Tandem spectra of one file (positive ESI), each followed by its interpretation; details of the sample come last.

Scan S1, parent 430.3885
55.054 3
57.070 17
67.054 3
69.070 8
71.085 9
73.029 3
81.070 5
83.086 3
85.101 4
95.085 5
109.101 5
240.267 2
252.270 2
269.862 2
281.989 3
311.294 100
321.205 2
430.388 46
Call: Composition C25H52NO4+; not identified further. Likely class: Fatty Acyls. Confidence 0.93. Observed at 7.7 min.
Peaks: m/z 57.070 C4H9+; m/z 69.070 C5H9+; m/z 71.085 C5H11+; m/z 81.070 C6H9+; m/z 85.101 C6H13+; m/z 95.085 C7H11+; m/z 109.101 C8H13+; m/z 311.294 C20H39O2+; m/z 430.388 precursor

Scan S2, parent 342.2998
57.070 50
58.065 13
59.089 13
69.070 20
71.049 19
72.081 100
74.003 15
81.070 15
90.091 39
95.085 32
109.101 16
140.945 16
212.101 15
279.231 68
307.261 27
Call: Composition C20H40NO3+; not identified further. Confidence 0.98. Observed at 7.7 min.
Peaks: m/z 57.070 C4H9+; m/z 58.065 C3H8N+; m/z 69.070 C5H9+; m/z 71.049 C4H7O+; m/z 72.081 C4H10N+; m/z 81.070 C6H9+; m/z 90.091 C4H12NO+; m/z 95.085 C7H11+; m/z 109.101 C8H13+; m/z 279.231 C18H31O2+ loss of C2H9NO

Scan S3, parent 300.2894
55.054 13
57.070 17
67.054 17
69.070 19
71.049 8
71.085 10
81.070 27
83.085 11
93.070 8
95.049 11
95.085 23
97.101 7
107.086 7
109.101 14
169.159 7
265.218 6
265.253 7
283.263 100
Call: Composition C18H38NO2+; not identified further. Confidence 1.00. Observed at 7.8 min.
Peaks: m/z 55.054 C4H7+; m/z 57.070 C4H9+; m/z 67.054 C5H7+; m/z 69.070 C5H9+; m/z 71.049 C4H7O+; m/z 71.085 C5H11+; m/z 81.070 C6H9+; m/z 83.085 C6H11+; m/z 93.070 C7H9+; m/z 95.049 C6H7O+; m/z 95.085 C7H11+; m/z 97.101 C7H13+; m/z 107.086 C8H11+; m/z 109.101 C8H13+; m/z 169.159 C11H21O+; m/z 265.253 C18H33O+ loss of H2O + NH3; m/z 283.263 C18H35O2+ loss of NH3

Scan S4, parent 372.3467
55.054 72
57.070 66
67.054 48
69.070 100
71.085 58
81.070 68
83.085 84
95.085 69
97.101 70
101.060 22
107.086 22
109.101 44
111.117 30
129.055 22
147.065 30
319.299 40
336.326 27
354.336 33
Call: Composition C22H46NO3+; not identified further. Confidence 0.99. Observed at 7.9 min.
Peaks: m/z 55.054 C4H7+; m/z 57.070 C4H9+; m/z 67.054 C5H7+; m/z 69.070 C5H9+; m/z 71.085 C5H11+; m/z 81.070 C6H9+; m/z 83.085 C6H11+; m/z 95.085 C7H11+; m/z 97.101 C7H13+; m/z 101.060 C5H9O2+; m/z 107.086 C8H11+; m/z 109.101 C8H13+; m/z 111.117 C8H15+; m/z 129.055 C6H9O3+; m/z 319.299 C22H39O+ loss of 2 H2O + NH3; m/z 336.326 C22H42NO+ loss of 2 H2O; m/z 354.336 C22H44NO2+ loss of H2O

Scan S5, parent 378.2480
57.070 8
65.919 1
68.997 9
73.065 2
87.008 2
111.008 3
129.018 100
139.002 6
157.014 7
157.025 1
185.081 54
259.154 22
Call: C18H32O7, seen as [M+NH4]+. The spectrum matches Tributyl citrate, CCCCOC(=O)CC(O)(CC(=O)OCCCC)C(=O)OCCCC (MSI level 2). Stereochemistry is not determined. Class: Organic acids and derivatives / Carboxylic acids and derivatives. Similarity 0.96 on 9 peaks. Observed at 8.0 min.
Peaks: m/z 57.070 C4H9+ (*CCCC); m/z 68.997 C3HO2+; m/z 87.008 C3H3O3+; m/z 111.008 C5H3O3+; m/z 129.018 C5H5O4+; m/z 157.014 C6H5O5+; m/z 185.081 C9H13O4+; m/z 259.154 C13H23O5+

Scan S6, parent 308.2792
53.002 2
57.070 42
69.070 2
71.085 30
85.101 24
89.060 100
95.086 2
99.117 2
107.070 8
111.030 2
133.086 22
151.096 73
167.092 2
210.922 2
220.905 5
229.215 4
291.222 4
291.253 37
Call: C16H38NO4+; most likely C16H34O4 as [M+NH4]+. No structure assigned. Likely class: Organooxygen compounds. Confidence 0.97. Observed at 8.0 min.
Structure candidates for C16H34O4 [M+NH4]+, most likely first: 2-[2-(2-decoxyethoxy)ethoxy]ethanol, CCCCCCCCCCOCCOCCOCCO (0.49); 2-[2-[2-(8-methylnonoxy)ethoxy]ethoxy]ethanol, CC(C)CCCCCCCOCCOCCOCCO (0.14); 2-[2-[2-(3-methylnonoxy)ethoxy]ethoxy]ethanol, CCCCCCC(C)CCOCCOCCOCCO (0.06); 2-[2-[2-(7-methylnonoxy)ethoxy]ethoxy]ethanol, CCC(C)CCCCCCOCCOCCOCCO (0.04); not listed (0.27)
Peaks: m/z 57.070 C4H9+; m/z 71.085 C5H11+; m/z 85.101 C6H13+; m/z 107.070 C4H11O3+; m/z 151.096 C6H15O4+; m/z 291.253 C16H35O4+ loss of NH3

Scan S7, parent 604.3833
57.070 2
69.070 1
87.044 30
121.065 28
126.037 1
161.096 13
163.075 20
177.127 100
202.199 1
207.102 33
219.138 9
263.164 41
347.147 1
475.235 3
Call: Cc1cc(CCC(=O)OCCOCCOCCOC(=O)CCc2cc(C)c(O)c(C(C)(C)C)c2)cc(C(C)(C)C)c1O or a close isomer (C34H50O8, [M+NH4]+). Likely class: Benzene and substituted derivatives. Confidence 0.93. Observed at 8.0 min.
Structure candidates for C34H50O8 [M+NH4]+, most likely first: Cc1cc(CCC(=O)OCCOCCOCCOC(=O)CCc2cc(C)c(O)c(C(C)(C)C)c2)cc(C(C)(C)C)c1O (0.42); not listed (0.58)
Peaks: m/z 87.044 C4H7O2+; m/z 121.065 C8H9O+; m/z 161.096 C11H13O+; m/z 163.075 C10H11O2+; m/z 177.127 C12H17O+; m/z 207.102 C12H15O3+; m/z 219.138 C14H19O2+; m/z 263.164 C16H23O3+

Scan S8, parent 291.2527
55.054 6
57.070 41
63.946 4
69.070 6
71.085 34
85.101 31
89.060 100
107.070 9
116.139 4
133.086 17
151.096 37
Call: Composition C16H35O4+; not identified further. Likely class: Organooxygen compounds. Confidence 1.00. May be an in-source fragment of S6. Observed at 8.0 min.
Peaks: m/z 55.054 C4H7+; m/z 57.070 C4H9+; m/z 69.070 C5H9+; m/z 71.085 C5H11+; m/z 85.101 C6H13+; m/z 107.070 C4H11O3+; m/z 151.096 C6H15O4+

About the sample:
Instrument: Q Exactive
Study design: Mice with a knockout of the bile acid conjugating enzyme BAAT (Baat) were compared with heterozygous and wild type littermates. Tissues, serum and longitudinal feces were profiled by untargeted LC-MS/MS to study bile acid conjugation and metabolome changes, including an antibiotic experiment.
Run details: run type: blank
Dataset: BAAT knockout mouse metabolome
Keywords: Mouse, bile acid, BAAT
